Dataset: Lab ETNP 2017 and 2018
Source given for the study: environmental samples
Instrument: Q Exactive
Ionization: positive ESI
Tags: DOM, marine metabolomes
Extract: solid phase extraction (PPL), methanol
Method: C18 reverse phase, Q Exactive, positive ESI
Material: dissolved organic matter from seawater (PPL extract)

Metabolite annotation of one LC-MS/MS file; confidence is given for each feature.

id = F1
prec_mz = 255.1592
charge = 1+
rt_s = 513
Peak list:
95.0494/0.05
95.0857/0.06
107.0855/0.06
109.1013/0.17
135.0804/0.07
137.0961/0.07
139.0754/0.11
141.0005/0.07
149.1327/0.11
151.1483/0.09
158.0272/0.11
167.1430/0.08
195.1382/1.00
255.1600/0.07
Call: Ion formula C14H23O4+; adduct and structure open.
Assigned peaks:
  255.1600 precursor
  195.1382 C12H19O2+ (loss of C2H4O2)
  167.1430 C11H19O+ (loss of C3H4O3)
  151.1483 C11H19+
  149.1327 C11H17+
  139.0754 C8H11O2+
  137.0961 C9H13O+
  135.0804 C9H11O+
  109.1013 C8H13+
  107.0855 C8H11+
  95.0857 C7H11+
  95.0494 C6H7O+

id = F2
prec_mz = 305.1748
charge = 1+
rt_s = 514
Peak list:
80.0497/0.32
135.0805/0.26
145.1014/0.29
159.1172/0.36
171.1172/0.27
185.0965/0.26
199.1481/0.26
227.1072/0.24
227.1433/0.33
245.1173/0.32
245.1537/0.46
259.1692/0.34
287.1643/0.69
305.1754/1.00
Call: Ion formula C18H25O4+; adduct and structure open.
Assigned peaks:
  305.1754 precursor
  287.1643 C18H23O3+ (loss of H2O)
  259.1692 C17H23O2+ (loss of CH2O2)
  245.1537 C16H21O2+ (loss of C2H4O2)
  245.1173 C15H17O3+ (loss of C3H8O)
  227.1433 C16H19O+ (loss of C2H6O3)
  227.1072 C15H15O2+ (loss of C3H10O2)
  199.1481 C15H19+
  185.0965 C13H13O+
  171.1172 C13H15+
  159.1172 C12H15+
  145.1014 C11H13+
  135.0805 C9H11O+

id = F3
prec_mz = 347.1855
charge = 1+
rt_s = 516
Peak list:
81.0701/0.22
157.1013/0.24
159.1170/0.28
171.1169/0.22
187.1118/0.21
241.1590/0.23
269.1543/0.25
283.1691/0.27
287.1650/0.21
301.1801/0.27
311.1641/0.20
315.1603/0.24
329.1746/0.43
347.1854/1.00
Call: Ion formula C20H27O5+; adduct and structure open.
Assigned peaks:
  347.1854 precursor
  329.1746 C20H25O4+ (loss of H2O)
  315.1603 C19H23O4+ (loss of CH4O)
  311.1641 C20H23O3+ (loss of 2 H2O)
  301.1801 C19H25O3+ (loss of CH2O2)
  287.1650 C18H23O3+ (loss of C2H4O2)
  283.1691 C19H23O2+ (loss of CH2O2 + H2O)
  269.1543 C18H21O2+ (loss of C2H6O3)
  241.1590 C17H21O+
  187.1118 C13H15O+
  171.1169 C13H15+
  159.1170 C12H15+
  157.1013 C12H13+
  81.0701 C6H9+

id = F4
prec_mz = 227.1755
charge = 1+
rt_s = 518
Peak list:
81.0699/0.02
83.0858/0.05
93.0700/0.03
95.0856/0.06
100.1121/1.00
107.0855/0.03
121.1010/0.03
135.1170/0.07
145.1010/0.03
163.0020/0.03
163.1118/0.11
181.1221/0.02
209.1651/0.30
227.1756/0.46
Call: Ion formula C12H23N2O2+; adduct and structure open.
Assigned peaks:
  227.1756 precursor
  209.1651 C12H21N2O+ (loss of H2O)
  163.1118 C11H15O+ (loss of CH8N2O)
  135.1170 C10H15+ (loss of C2H8N2O2)
  100.1121 C6H14N+
  95.0856 C7H11+
  83.0858 C6H11+

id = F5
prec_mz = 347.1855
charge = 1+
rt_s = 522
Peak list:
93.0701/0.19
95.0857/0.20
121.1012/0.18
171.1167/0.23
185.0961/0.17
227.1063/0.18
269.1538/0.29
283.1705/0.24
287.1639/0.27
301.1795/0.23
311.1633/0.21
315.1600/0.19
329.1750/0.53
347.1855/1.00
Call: Ion formula C20H27O5+; adduct and structure open.
Assigned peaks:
  347.1855 precursor
  329.1750 C20H25O4+ (loss of H2O)
  315.1600 C19H23O4+ (loss of CH4O)
  301.1795 C19H25O3+ (loss of CH2O2)
  287.1639 C18H23O3+ (loss of C2H4O2)
  269.1538 C18H21O2+ (loss of C2H6O3)
  227.1063 C15H15O2+
  185.0961 C13H13O+
  171.1167 C13H15+
  121.1012 C9H13+
  95.0857 C7H11+
  93.0701 C7H9+

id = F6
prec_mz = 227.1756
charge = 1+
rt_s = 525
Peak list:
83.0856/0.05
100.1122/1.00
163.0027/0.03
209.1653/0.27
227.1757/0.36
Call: Ion formula C12H23N2O2+; adduct and structure open.
Assigned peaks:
  227.1757 precursor
  209.1653 C12H21N2O+ (loss of H2O)
  100.1122 C6H14N+
  83.0856 C6H11+

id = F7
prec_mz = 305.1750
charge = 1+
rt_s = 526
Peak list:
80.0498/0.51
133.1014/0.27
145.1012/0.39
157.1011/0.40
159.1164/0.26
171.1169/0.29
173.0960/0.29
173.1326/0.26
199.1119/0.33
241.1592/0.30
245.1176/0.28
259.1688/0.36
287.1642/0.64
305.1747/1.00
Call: Ion formula C18H25O4+; adduct and structure open.
Assigned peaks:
  305.1747 precursor
  287.1642 C18H23O3+ (loss of H2O)
  259.1688 C17H23O2+ (loss of CH2O2)
  245.1176 C15H17O3+ (loss of C3H8O)
  241.1592 C17H21O+ (loss of CH2O2 + H2O)
  199.1119 C14H15O+
  173.1326 C13H17+
  173.0960 C12H13O+
  171.1169 C13H15+
  159.1164 C12H15+
  157.1011 C12H13+
  145.1012 C11H13+
  133.1014 C10H13+

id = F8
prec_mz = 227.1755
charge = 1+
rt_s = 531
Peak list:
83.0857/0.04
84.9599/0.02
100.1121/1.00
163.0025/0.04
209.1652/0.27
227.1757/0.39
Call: Ion formula C12H23N2O2+; adduct and structure open.
Assigned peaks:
  227.1757 precursor
  209.1652 C12H21N2O+ (loss of H2O)
  100.1121 C6H14N+
  83.0857 C6H11+

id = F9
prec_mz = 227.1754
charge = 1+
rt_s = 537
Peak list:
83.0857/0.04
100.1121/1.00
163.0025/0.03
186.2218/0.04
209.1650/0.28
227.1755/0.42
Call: Ion formula C12H23N2O2+; adduct and structure open.
Assigned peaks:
  227.1755 precursor
  209.1650 C12H21N2O+ (loss of H2O)
  100.1121 C6H14N+
  83.0857 C6H11+

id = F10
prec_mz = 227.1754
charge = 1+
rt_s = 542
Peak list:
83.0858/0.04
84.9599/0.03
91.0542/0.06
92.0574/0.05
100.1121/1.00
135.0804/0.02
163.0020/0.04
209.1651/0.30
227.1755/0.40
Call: Ion formula C12H23N2O2+; adduct and structure open.
Assigned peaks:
  227.1755 precursor
  209.1651 C12H21N2O+ (loss of H2O)
  100.1121 C6H14N+
  91.0542 C7H7+

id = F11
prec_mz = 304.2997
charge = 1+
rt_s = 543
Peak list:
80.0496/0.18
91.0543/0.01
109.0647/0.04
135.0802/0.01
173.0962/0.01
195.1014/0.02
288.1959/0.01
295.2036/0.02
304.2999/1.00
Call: Ion formula C21H38N+; adduct and structure open. Class: Pyridines and derivatives.
Assigned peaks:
  304.2999 precursor
  91.0543 C7H7+
  80.0496 C5H6N+

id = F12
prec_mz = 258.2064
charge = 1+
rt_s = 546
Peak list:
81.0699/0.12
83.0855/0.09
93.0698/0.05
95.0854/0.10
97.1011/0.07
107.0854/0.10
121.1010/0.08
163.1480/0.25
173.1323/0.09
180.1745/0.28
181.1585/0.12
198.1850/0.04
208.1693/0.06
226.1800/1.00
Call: Ion formula C14H28NO3+; adduct and structure open. Class: Fatty Acyls.
Assigned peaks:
  226.1800 C13H24NO2+ (loss of CH4O)
  208.1693 C13H22NO+ (loss of CH6O2)
  198.1850 C12H24NO+ (loss of C2H4O2)
  181.1585 C12H21O+ (loss of C2H7NO2)
  180.1745 C12H22N+ (loss of C2H6O3)
  173.1323 C13H17+ (loss of CH11NO3)
  163.1480 C12H19+ (loss of C2H9NO3)
  121.1010 C9H13+
  107.0854 C8H11+
  97.1011 C7H13+
  95.0854 C7H11+
  93.0698 C7H9+
  83.0855 C6H11+
  81.0699 C6H9+
